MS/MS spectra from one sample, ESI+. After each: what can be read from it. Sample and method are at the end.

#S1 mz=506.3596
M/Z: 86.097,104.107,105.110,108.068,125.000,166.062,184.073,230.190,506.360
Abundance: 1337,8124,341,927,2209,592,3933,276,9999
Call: Fragments: 184.073 C5H15NO4P+, 125.000 C2H6O4P+, 104.107 C5H14NO+, 86.097 C5H12N+. Lipid LPC O-18:2 (C26H52NO6P, [M+H]+); chains and positions are not fixed. (p = 0.92). RT = 572 s

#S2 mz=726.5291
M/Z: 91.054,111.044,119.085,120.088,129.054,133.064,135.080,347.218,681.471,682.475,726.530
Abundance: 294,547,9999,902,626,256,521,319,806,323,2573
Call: Not annotated. RT = 1120 s

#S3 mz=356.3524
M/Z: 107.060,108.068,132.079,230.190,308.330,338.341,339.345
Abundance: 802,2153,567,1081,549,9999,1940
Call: Fragments: 338.341 C22H44NO+, 308.330 C21H42N+. Ion formula C22H46NO2+; adduct and structure open. (p = 0.99). RT = 717 s.
Ranked candidates for C22H45NO2 [M+H]+: N-butyl-12-hydroxyoctadecanamide, CCCCCCC(O)CCCCCCCCCCC(=O)NCCCC: 0.11; 6-(hexadecylamino)hexanoic acid, CCCCCCCCCCCCCCCCNCCCCCC(=O)O: 0.04; something else: 0.85

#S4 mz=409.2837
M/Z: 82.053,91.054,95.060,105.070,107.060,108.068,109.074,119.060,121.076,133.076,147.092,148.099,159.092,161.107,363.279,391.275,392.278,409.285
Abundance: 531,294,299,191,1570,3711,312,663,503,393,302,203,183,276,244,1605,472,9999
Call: Fragments: 391.275 C26H35N2O+, 107.060 C6H7N2+. Formula only (level 4): C26H36N2O2, [M+H]+. RT = 462 s

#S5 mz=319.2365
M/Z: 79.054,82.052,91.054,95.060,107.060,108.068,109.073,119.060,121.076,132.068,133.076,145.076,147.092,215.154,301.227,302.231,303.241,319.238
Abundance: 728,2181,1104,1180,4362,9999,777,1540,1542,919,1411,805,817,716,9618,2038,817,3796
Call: Fragment formulas: 301.227 C19H29N2O+, 119.060 C7H7N2+, 107.060 C6H7N2+. Level 4: C19H30N2O2 | [M+H]+. RT = 438 s

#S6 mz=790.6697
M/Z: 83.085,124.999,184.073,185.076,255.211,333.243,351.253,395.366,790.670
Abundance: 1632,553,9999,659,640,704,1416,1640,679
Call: Assigned ions: 395.366 C29H47+, 351.253 C21H35O4+, 333.243 C21H33O3+, 255.211 C19H27+, 184.073 C5H15NO4P+, 83.085 C6H11+. ether phosphatidylcholine; PC O-37:0; C45H92NO7P; [M+H]+. RT = 1121 s

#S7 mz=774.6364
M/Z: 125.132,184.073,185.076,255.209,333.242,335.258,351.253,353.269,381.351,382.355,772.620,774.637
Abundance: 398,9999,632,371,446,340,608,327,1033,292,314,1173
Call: Main product ions: 381.351 C28H45+, 184.073 C5H15NO4P+. Level 3: PC O-36:1 | C44H88NO7P | [M+H]+. Only the total of carbons and double bonds is known. RT = 1495 s

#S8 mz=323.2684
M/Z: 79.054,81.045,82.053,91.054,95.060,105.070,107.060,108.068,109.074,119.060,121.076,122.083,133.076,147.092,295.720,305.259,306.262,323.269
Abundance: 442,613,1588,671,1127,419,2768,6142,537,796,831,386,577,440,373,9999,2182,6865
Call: Assigned ions: 305.259 C19H33N2O+, 119.060 C7H7N2+, 107.060 C6H7N2+, 95.060 C5H7N2+. Tentative composition C19H35N2O2+. (p = 0.52). RT = 461 s

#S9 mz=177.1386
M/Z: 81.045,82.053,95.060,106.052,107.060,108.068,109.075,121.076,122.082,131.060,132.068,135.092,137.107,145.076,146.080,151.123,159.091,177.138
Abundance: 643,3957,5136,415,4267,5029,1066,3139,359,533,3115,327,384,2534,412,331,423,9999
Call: Assigned ions: 107.060 C6H7N2+, 95.060 C5H7N2+. Ion formula C11H17N2+; adduct and structure open. (p = 0.99). RT = 1300 s

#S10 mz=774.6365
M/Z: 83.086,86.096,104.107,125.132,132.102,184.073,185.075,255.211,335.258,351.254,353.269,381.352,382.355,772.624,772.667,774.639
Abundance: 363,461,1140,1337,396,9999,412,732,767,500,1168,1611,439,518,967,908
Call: Assigned ions: 381.352 C28H45+, 184.073 C5H15NO4P+. Level 3: PC O-36:1 | C44H88NO7P | [M+H]+. RT = 1096 s

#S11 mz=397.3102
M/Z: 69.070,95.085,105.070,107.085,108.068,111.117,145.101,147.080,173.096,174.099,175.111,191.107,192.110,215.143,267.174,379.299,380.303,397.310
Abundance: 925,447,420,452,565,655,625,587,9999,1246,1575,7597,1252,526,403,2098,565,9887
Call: Fragment formulas: 191.107 C12H15O2+, 173.096 C12H13O+. Ion C27H41O2+, likely [M+H]+ of C27H40O2; structure open. Likely class: Steroids and steroid derivatives. (p = 0.86). RT = 857 s.
Ranked candidates for C27H40O2 [M+H]+: CC(C)=CCCC(C)C1CCC2C3=C(CCC21C)C1(C)CCC(O)CC1=CC3=O (in silico): 0.13; something else: 0.87

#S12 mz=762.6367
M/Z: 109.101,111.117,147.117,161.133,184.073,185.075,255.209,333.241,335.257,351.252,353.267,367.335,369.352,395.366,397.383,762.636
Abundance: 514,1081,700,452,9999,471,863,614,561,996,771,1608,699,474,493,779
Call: Peaks explained: 367.335 C27H43+, 184.073 C5H15NO4P+, 111.117 C8H15+. [M+H]+ of PC O-35:0, C43H88NO7P (rule-based lipid annotation). RT = 1112 s

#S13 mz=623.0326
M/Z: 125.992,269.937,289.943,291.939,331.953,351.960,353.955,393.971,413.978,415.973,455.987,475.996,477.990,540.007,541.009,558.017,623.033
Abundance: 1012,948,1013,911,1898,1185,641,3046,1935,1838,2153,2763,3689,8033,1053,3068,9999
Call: Not annotated. RT = 1400 s

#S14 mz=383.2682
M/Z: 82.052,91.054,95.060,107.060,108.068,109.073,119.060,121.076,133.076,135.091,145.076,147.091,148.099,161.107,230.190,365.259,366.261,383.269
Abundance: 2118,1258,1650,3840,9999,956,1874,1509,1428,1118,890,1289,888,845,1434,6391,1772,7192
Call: Tentative composition C24H35N2O2+. Another ion of the same compound would help confirm this. (p = 0.70). RT = 468 s

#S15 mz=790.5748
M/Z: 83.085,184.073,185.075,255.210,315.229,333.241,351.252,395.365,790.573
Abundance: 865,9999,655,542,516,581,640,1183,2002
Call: Fragment formulas: 395.365 C29H47+, 184.073 C5H15NO4P+. Level 3: PC O-38:7 | C46H80NO7P | [M+H]+. Sum composition; the individual chains are not resolved. RT = 1120 s

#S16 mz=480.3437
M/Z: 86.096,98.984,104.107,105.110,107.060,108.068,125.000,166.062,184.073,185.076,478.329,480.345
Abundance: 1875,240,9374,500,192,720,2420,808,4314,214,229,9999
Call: Fragments: 184.073 C5H15NO4P+, 125.000 C2H6O4P+, 104.107 C5H14NO+. Ion formula C24H51NO6P+; adduct and structure open. Likely class: Glycerophospholipids. (p = 1.00). RT = 545 s

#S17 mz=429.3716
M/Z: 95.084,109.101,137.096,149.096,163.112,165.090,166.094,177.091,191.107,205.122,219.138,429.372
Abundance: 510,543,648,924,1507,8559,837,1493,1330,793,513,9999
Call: Fragments: 177.091 C11H13O2+, 165.090 C10H13O2+, 163.112 C11H15O+. Ion formula C29H49O2+; adduct and structure open. Likely class: Prenol lipids. (p = 0.98). RT = 1105 s.
Ranked candidates for C29H48O2 [M+H]+: Cc1c(C)c2c(c(C)c1O)CCC(C)(C=CCC(C)CCCC(C)CCCC(C)C)O2: 0.26; something else: 0.74

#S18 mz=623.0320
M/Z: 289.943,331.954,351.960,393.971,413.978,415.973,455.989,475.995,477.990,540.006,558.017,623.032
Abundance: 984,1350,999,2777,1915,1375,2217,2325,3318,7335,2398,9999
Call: Unassigned. RT = 584 s

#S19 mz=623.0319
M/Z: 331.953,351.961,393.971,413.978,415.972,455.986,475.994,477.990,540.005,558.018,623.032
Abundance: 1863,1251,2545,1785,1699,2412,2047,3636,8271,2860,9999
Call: Unknown. RT = 679 s

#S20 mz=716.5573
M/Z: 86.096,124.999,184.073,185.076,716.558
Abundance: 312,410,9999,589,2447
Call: Assigned ions: 184.073 C5H15NO4P+, 124.999 C2H6O4P+. Ion C40H79NO7P+, likely [M+H]+ of C40H78NO7P; structure open. Likely class: Glycerophospholipids. (p = 0.94). RT = 1498 s

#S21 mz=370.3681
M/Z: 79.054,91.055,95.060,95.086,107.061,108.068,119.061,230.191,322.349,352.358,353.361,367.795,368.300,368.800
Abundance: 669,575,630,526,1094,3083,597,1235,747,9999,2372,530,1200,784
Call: Assigned ions: 352.358 C23H46NO+, 322.349 C22H44N+. Ion formula C23H48NO2+; adduct and structure open. (p = 0.97). RT = 760 s

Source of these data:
Organism or sample type: Spongionella (sponge)
Preparation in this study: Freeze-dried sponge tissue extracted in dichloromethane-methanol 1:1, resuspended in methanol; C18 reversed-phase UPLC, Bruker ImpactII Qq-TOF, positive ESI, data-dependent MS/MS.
Sample: material: frozen sponge tissue; extract: dichloromethane-methanol (1:1); method: C18 reversed phase, positive ESI, Bruker ImpactII Qq-TOF; setting: Solomon Islands
Data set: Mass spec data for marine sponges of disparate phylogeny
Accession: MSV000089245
